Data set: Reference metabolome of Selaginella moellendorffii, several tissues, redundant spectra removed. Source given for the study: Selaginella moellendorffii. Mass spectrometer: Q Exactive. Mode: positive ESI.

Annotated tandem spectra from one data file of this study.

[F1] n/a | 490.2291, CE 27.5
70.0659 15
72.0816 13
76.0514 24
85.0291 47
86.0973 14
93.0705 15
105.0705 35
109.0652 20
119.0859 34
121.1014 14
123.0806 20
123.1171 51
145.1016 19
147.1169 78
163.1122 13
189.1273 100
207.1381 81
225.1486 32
C22H36NO11+; most likely C22H32O11 as [M+NH4]+. No structure assigned.
Annotated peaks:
85.0291 = C4H5O2+
93.0705 = C7H9+
105.0705 = C8H9+
109.0652 = C7H9O+
119.0859 = C9H11+
121.1014 = C9H13+
123.0806 = C8H11O+
123.1171 = C9H15+
145.1016 = C11H13+
147.1169 = C11H15+
163.1122 = C11H15O+
189.1273 = C13H17O+
207.1381 = C13H19O2+
225.1486 = C13H21O3+

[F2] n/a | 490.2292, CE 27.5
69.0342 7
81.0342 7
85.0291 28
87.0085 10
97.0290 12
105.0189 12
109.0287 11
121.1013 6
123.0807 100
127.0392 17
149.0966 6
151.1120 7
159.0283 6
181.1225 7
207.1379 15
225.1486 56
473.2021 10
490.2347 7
C22H36NO11+; most likely C22H32O11 as [M+NH4]+. No structure assigned.
Annotated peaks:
69.0342 = C4H5O+
81.0342 = C5H5O+
85.0291 = C4H5O2+
87.0085 = C3H3O3+
97.0290 = C5H5O2+
105.0189 = C3H5O4+
109.0287 = C6H5O2+
121.1013 = C9H13+
123.0807 = C8H11O+
127.0392 = C6H7O3+
149.0966 = C10H13O+
151.1120 = C10H15O+
159.0283 = C6H7O5+
181.1225 = C11H17O2+
207.1379 = C13H19O2+
225.1486 = C13H21O3+
473.2021 = C22H33O11+ (loss of NH3)
490.2347 = precursor

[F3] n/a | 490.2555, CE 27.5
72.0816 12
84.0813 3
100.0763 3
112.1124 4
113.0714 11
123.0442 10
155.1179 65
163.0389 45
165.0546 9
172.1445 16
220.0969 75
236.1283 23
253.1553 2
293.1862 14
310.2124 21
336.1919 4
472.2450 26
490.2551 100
C25H36N3O7+; most likely C25H35N3O7 as [M+H]+. No structure assigned.
Annotated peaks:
72.0816 = C4H10N+
112.1124 = C7H14N+
113.0714 = C5H9N2O+
123.0442 = C7H7O2+
155.1179 = C8H15N2O+
163.0389 = C9H7O3+
165.0546 = C9H9O3+
172.1445 = C8H18N3O+
220.0969 = C12H14NO3+
236.1283 = C13H18NO3+
293.1862 = C16H25N2O3+
310.2124 = C16H28N3O3+
336.1919 = C17H26N3O4+
472.2450 = C25H34N3O6+ (loss of H2O)
490.2551 = precursor
Possible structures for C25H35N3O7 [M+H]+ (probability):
O=C(CCc1ccc(O)c(O)c1)NCCCCNCCCNC(=O)CC(O)c1ccc(O)c(O)c1 (in silico) 14%
O=C(CCc1ccc(O)c(O)c1)NCCCNCCCCNC(=O)CC(O)c1ccc(O)c(O)c1 (in silico) 3%
not listed 83%

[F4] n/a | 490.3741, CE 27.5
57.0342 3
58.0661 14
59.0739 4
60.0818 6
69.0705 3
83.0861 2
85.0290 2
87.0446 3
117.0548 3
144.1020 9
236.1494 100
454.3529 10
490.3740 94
C26H52NO7+; most likely C26H51NO7 as [M+H]+. No structure assigned.
Annotated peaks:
58.0661 = C3H8N+
60.0818 = C3H10N+
144.1020 = C7H14NO2+
236.1494 = C10H22NO5+
454.3529 = C26H48NO5+ (loss of 2 H2O)
490.3740 = precursor

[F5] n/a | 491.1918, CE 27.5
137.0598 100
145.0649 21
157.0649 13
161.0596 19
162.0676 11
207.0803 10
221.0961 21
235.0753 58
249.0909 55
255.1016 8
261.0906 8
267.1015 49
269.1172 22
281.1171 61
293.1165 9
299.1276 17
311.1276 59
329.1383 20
The ion is C25H31O10+.
Annotated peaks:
137.0598 = C8H9O2+
145.0649 = C10H9O+
157.0649 = C11H9O+
161.0596 = C10H9O2+
162.0676 = C10H10O2+•
207.0803 = C15H11O+
221.0961 = C16H13O+
235.0753 = C16H11O2+
249.0909 = C17H13O2+
255.1016 = C16H15O3+
261.0906 = C18H13O2+
267.1015 = C17H15O3+
269.1172 = C17H17O3+
281.1171 = C18H17O3+
299.1276 = C18H19O4+
311.1276 = C19H19O4+
329.1383 = C19H21O5+

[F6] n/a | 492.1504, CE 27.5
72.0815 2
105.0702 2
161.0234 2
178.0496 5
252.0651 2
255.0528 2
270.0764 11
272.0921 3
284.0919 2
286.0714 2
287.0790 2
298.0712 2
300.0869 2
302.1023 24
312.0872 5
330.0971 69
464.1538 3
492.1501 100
Tentative composition C23H26NO11+.
Annotated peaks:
178.0496 = C9H8NO3+
270.0764 = C15H12NO4+
302.1023 = C16H16NO5+
312.0872 = C17H14NO5+
330.0971 = C17H16NO6+
492.1501 = precursor

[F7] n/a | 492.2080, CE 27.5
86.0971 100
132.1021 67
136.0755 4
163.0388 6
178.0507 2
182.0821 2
The ion is best explained as C21H34NO12+.
Annotated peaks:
163.0388 = C9H7O3+

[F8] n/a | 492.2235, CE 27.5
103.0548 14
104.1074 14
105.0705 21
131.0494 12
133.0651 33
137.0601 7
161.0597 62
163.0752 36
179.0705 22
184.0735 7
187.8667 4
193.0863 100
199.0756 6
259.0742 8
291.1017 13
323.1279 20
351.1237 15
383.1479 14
C25H34NO9+; most likely C25H30O9 as [M+NH4]+. No structure assigned.
Annotated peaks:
103.0548 = C8H7+
105.0705 = C8H9+
131.0494 = C9H7O+
133.0651 = C9H9O+
137.0601 = C8H9O2+
161.0597 = C10H9O2+
163.0752 = C10H11O2+
179.0705 = C10H11O3+
193.0863 = C11H13O3+
199.0756 = C13H11O2+
Possible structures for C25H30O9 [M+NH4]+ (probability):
COCC=Cc1ccc(OC(COC(C)=O)C(OC(C)=O)c2ccc(O)c(OC)c2)c(OC)c1 (in silico) 9%
COc1cc(C(OC)C(COC(C)=O)Oc2ccc(C=CCOC(C)=O)cc2OC)ccc1O (in silico) 8%
not listed 83%

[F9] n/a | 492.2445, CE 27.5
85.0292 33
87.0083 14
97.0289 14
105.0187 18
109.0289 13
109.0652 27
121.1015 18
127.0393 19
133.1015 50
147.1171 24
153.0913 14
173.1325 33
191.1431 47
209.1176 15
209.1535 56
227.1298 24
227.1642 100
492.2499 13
The ion is C22H38NO11+.
Annotated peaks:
85.0292 = C4H5O2+
87.0083 = C3H3O3+
97.0289 = C5H5O2+
105.0187 = C3H5O4+
109.0289 = C6H5O2+
109.0652 = C7H9O+
121.1015 = C9H13+
127.0393 = C6H7O3+
133.1015 = C10H13+
147.1171 = C11H15+
153.0913 = C9H13O2+
173.1325 = C13H17+
191.1431 = C13H19O+
209.1176 = C12H17O3+
209.1535 = C13H21O2+
227.1642 = C13H23O3+
492.2499 = precursor

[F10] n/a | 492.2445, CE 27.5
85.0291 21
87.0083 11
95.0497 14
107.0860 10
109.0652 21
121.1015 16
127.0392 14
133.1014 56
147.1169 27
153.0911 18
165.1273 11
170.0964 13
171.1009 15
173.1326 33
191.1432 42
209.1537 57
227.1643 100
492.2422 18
C22H38NO11+; most likely C22H34O11 as [M+NH4]+. No structure assigned.
Annotated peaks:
85.0291 = C4H5O2+
87.0083 = C3H3O3+
95.0497 = C6H7O+
107.0860 = C8H11+
109.0652 = C7H9O+
121.1015 = C9H13+
127.0392 = C6H7O3+
133.1014 = C10H13+
147.1169 = C11H15+
153.0911 = C9H13O2+
165.1273 = C11H17O+
170.0964 = C12H12N+
173.1326 = C13H17+
191.1432 = C13H19O+
209.1537 = C13H21O2+
227.1643 = C13H23O3+
492.2422 = precursor

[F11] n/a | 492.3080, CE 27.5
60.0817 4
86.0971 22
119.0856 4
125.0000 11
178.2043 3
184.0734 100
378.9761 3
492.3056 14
The ion is C24H47NO7P+.
Annotated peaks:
60.0817 = C3H10N+
86.0971 = C5H12N+
119.0856 = C9H11+
125.0000 = C2H6O4P+
184.0734 = C5H15NO4P+
492.3056 = precursor

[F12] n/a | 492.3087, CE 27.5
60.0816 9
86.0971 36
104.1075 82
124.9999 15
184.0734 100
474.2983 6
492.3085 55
Lipid: LPC 16:2 (C24H46NO7P, [M+H]+).
Annotated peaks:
60.0816 = C3H10N+
86.0971 = C5H12N+
104.1075 = C5H14NO+
124.9999 = C2H6O4P+
184.0734 = C5H15NO4P+
474.2983 = C24H45NO6P+ (loss of H2O)
492.3085 = precursor

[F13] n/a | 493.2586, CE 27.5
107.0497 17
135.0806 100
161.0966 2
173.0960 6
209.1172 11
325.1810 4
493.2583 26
The ion is C30H37O6+.
Annotated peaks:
107.0497 = C7H7O+
135.0806 = C9H11O+
173.0960 = C12H13O+
209.1172 = C12H17O3+
325.1810 = C21H25O3+
493.2583 = precursor

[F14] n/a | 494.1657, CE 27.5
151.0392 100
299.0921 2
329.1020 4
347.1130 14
Tentative composition C23H28NO11+.
Annotated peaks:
151.0392 = C8H7O3+
329.1020 = C18H17O6+
347.1130 = C18H19O7+

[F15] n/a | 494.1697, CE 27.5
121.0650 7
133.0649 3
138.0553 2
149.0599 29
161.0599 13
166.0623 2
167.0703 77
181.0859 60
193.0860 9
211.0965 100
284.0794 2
Precursor ion composition C20H32NO11S+; no structure assigned.
Annotated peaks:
121.0650 = C8H9O+
149.0599 = C9H9O2+
161.0599 = C10H9O2+
167.0703 = C9H11O3+
181.0859 = C10H13O3+
193.0860 = C11H13O3+
211.0965 = C11H15O4+

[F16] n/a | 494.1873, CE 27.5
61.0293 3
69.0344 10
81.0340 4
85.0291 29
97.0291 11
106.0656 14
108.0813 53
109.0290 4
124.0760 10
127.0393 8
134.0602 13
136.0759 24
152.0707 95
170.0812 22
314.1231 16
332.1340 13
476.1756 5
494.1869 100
The ion is C20H32NO13+.
Annotated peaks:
69.0344 = C4H5O+
81.0340 = C5H5O+
85.0291 = C4H5O2+
97.0291 = C5H5O2+
106.0656 = C7H8N+
108.0813 = C7H10N+
109.0290 = C6H5O2+
124.0760 = C7H10NO+
127.0393 = C6H7O3+
134.0602 = C8H8NO+
136.0759 = C8H10NO+
152.0707 = C8H10NO2+
170.0812 = C8H12NO3+
314.1231 = C14H20NO7+
332.1340 = C14H22NO8+
476.1756 = C20H30NO12+ (loss of H2O)
494.1869 = precursor

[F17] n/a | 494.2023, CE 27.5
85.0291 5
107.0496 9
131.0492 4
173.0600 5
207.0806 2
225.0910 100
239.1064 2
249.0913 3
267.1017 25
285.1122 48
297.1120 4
C24H32NO10+; most likely C24H28O10 as [M+NH4]+. No structure assigned. Likely class: 2-arylbenzofuran flavonoids.
Annotated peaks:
85.0291 = C4H5O2+
107.0496 = C7H7O+
173.0600 = C11H9O2+
225.0910 = C15H13O2+
267.1017 = C17H15O3+
285.1122 = C17H17O4+
297.1120 = C18H17O4+

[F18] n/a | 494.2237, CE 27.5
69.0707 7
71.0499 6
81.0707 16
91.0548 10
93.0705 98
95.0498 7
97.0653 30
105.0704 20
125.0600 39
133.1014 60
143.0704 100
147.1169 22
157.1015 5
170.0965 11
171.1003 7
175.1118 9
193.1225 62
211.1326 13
Tentative composition C21H36NO12+.
Annotated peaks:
69.0707 = C5H9+
71.0499 = C4H7O+
81.0707 = C6H9+
91.0548 = C7H7+
93.0705 = C7H9+
95.0498 = C6H7O+
97.0653 = C6H9O+
105.0704 = C8H9+
125.0600 = C7H9O2+
133.1014 = C10H13+
143.0704 = C7H11O3+
147.1169 = C11H15+
157.1015 = C12H13+
170.0965 = C12H12N+
175.1118 = C12H15O+
193.1225 = C12H17O2+
211.1326 = C12H19O3+
Possible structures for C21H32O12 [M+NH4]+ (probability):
Kanokoside A, CC(C)CC(=O)OC1OC=C(COC2OC(CO)C(O)C(O)C2O)C2C3OC3C(O)(CO)C12 15%
COc1cc(CO)ccc1OC1OC(CO)C(OC2CC(CO)C(O)C(O)C2O)C(O)C1O 6%
not listed 79%

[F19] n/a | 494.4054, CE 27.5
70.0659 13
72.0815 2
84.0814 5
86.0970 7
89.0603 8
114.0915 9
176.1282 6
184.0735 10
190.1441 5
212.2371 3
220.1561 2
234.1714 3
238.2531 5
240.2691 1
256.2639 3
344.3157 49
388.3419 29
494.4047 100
C26H56NO7+; most likely C26H55NO7 as [M+H]+. No structure assigned.
Annotated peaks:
70.0659 = C4H8N+
84.0814 = C5H10N+
86.0970 = C5H12N+
114.0915 = C6H12NO+
176.1282 = C8H18NO3+
184.0735 = C9H12O4+•
190.1441 = C9H20NO3+
212.2371 = C14H30N+
234.1714 = C11H24NO4+
238.2531 = C16H32N+
256.2639 = C16H34NO+
344.3157 = C20H42NO3+
388.3419 = C22H46NO4+
494.4047 = precursor
Possible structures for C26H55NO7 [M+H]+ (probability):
CCCCCCCCCCCCN(CCOCCOCCO)CCOCCOCCOCCO (in silico) 22%
not listed 78%

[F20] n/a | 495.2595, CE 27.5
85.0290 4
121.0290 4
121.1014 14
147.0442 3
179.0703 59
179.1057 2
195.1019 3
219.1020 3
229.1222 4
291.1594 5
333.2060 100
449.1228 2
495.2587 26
The ion is best explained as C26H39O9+.
Annotated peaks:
85.0290 = C4H5O2+
121.0290 = C7H5O2+
121.1014 = C9H13+
179.0703 = C10H11O3+
229.1222 = C15H17O2+
291.1594 = C17H23O4+
333.2060 = C20H29O4+
495.2587 = precursor

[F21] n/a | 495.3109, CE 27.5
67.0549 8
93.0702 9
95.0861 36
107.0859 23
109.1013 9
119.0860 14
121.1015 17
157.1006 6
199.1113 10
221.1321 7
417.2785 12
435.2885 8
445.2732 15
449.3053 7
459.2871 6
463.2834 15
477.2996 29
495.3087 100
The ion is C31H43O5+.
Annotated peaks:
67.0549 = C5H7+
93.0702 = C7H9+
95.0861 = C7H11+
107.0859 = C8H11+
109.1013 = C8H13+
119.0860 = C9H11+
121.1015 = C9H13+
157.1006 = C12H13+
199.1113 = C14H15O+
221.1321 = C17H17+
417.2785 = C29H37O2+ (loss of C2H6O3)
445.2732 = C30H37O3+ (loss of CH6O2)
449.3053 = C30H41O3+ (loss of CH2O2)
477.2996 = C31H41O4+ (loss of H2O)
495.3087 = precursor

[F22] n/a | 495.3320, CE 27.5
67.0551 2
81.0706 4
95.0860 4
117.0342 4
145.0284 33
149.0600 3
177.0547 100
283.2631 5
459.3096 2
The ion is C28H47O7+.
Annotated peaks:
117.0342 = C8H5O+
145.0284 = C9H5O2+
177.0547 = C10H9O3+
283.2631 = C18H35O2+

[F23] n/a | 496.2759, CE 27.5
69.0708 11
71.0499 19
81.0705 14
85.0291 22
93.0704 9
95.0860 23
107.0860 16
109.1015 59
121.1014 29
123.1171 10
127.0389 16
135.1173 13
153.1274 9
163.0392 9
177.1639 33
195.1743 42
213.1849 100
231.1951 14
C22H42NO11+; most likely C22H38O11 as [M+NH4]+. No structure assigned.
Annotated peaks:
69.0708 = C5H9+
71.0499 = C4H7O+
81.0705 = C6H9+
85.0291 = C4H5O2+
93.0704 = C7H9+
95.0860 = C7H11+
107.0860 = C8H11+
109.1015 = C8H13+
121.1014 = C9H13+
123.1171 = C9H15+
127.0389 = C6H7O3+
135.1173 = C10H15+
153.1274 = C10H17O+
163.0392 = C9H7O3+
177.1639 = C13H21+
195.1743 = C13H23O+
213.1849 = C13H25O2+
231.1951 = C13H27O3+

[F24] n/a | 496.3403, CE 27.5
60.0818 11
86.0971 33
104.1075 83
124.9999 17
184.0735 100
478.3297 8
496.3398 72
Level 3: LPC 16:0 | C24H50NO7P | [M+H]+.
Annotated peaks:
60.0818 = C3H10N+
86.0971 = C5H12N+
104.1075 = C5H14NO+
124.9999 = C2H6O4P+
184.0735 = C5H15NO4P+
478.3297 = C24H49NO6P+ (loss of H2O)

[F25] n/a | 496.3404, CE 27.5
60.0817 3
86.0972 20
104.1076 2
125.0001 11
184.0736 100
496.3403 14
Level 3: LPC 16:0 | C24H50NO7P | [M+H]+.
Annotated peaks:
86.0972 = C5H12N+
125.0001 = C2H6O4P+
184.0736 = C5H15NO4P+
496.3403 = precursor

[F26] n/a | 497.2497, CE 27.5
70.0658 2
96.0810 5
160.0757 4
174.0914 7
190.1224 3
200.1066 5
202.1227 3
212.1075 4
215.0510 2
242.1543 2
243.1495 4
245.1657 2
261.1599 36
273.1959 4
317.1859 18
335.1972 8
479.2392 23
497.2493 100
C24H37N2O9+; most likely C24H36N2O9 as [M+H]+. No structure assigned.
Annotated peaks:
70.0658 = C4H8N+
96.0810 = C6H10N+
160.0757 = C10H10NO+
174.0914 = C11H12NO+
190.1224 = C12H16NO+
200.1066 = C13H14NO+
202.1227 = C13H16NO+
212.1075 = C14H14NO+
215.0510 = C4H11N2O8+
242.1543 = C16H20NO+
243.1495 = C15H19N2O+
245.1657 = C15H21N2O+
261.1599 = C15H21N2O2+
273.1959 = C17H25N2O+
317.1859 = C18H25N2O3+
335.1972 = C18H27N2O4+
479.2392 = C24H35N2O8+ (loss of H2O)
497.2493 = precursor

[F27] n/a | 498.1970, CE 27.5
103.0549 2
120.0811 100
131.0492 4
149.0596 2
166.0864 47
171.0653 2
The ion is C23H32NO11+.
Annotated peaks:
120.0811 = C8H10N+
131.0492 = C9H7O+
166.0864 = C9H12NO2+

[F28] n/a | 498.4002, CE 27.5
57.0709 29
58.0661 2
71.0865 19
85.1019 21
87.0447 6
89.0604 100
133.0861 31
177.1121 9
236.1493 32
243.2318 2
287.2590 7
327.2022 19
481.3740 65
The ion is C25H56NO8+. Likely class: Organooxygen compounds.
Annotated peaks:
57.0709 = C4H9+
71.0865 = C5H11+
85.1019 = C6H13+
87.0447 = C4H7O2+
89.0604 = C4H9O2+
133.0861 = C6H13O3+
177.1121 = C8H17O4+
236.1493 = C10H22NO5+
327.2022 = C14H31O8+
481.3740 = C25H53O8+ (loss of NH3)

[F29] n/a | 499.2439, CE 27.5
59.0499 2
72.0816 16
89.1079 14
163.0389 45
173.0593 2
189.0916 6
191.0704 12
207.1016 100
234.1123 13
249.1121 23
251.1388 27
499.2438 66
The ion is C27H35N2O7+.
Annotated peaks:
72.0816 = C4H10N+
89.1079 = C4H13N2+
163.0389 = C9H7O3+
189.0916 = C12H13O2+
191.0704 = C11H11O3+
207.1016 = C12H15O3+
234.1123 = C13H16NO3+
249.1121 = C14H17O4+
251.1388 = C13H19N2O3+
499.2438 = precursor
